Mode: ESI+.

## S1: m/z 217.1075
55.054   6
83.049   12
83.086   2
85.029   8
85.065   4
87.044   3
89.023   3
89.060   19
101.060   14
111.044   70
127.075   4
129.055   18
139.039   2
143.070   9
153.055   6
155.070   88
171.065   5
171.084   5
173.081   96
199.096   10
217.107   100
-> Main product ions: 173.081 C8H13O4+, 155.070 C8H11O3+, 111.044 C6H7O2+. The ion is C10H17O5+. Elutes at 2.2 min.

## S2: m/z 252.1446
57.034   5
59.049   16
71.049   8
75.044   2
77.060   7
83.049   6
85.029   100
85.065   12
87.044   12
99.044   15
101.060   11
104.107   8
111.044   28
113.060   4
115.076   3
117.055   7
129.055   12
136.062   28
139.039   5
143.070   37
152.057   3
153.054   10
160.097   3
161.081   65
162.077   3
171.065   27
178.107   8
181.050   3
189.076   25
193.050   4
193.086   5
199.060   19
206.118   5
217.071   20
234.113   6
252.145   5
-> Fragments: 161.081 C7H13O4+, 143.070 C7H11O3+, 111.044 C6H7O2+, 85.029 C4H5O2+. C10H22NO6+; most likely C10H18O6 as [M+NH4]+. No structure assigned. Elutes at 2.2 min.

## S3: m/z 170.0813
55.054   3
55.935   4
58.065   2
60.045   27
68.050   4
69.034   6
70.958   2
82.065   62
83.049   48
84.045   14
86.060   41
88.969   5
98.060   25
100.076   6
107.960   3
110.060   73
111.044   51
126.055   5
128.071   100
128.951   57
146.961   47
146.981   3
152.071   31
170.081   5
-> Fragments: 128.071 C6H10NO2+, 110.060 C6H8NO+, 82.065 C5H8N+. The ion is C8H12NO3+. Elutes at 2.2 min.

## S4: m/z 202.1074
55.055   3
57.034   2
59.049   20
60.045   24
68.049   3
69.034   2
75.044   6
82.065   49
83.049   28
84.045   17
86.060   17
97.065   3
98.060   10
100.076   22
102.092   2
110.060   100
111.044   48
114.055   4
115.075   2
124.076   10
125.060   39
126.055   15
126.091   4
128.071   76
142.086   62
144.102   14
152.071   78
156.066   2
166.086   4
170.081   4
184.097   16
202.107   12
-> Assigned ions: 152.071 C8H10NO2+, 142.086 C7H12NO2+, 128.071 C6H10NO2+, 111.044 C6H7O2+, 110.060 C6H8NO+, 82.065 C5H8N+. The ion is C9H16NO4+. Elutes at 2.2 min.

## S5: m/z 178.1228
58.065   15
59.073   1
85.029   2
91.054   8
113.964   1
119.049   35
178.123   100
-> Fragment formulas: 119.049 C8H7O+, 58.065 C3H8N+. The ion is C11H16NO+. Likely class: Benzene and substituted derivatives. Elutes at 2.3 min.

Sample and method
Source given for the study: Cyanobacteria
MS platform: Q Exactive
Preparation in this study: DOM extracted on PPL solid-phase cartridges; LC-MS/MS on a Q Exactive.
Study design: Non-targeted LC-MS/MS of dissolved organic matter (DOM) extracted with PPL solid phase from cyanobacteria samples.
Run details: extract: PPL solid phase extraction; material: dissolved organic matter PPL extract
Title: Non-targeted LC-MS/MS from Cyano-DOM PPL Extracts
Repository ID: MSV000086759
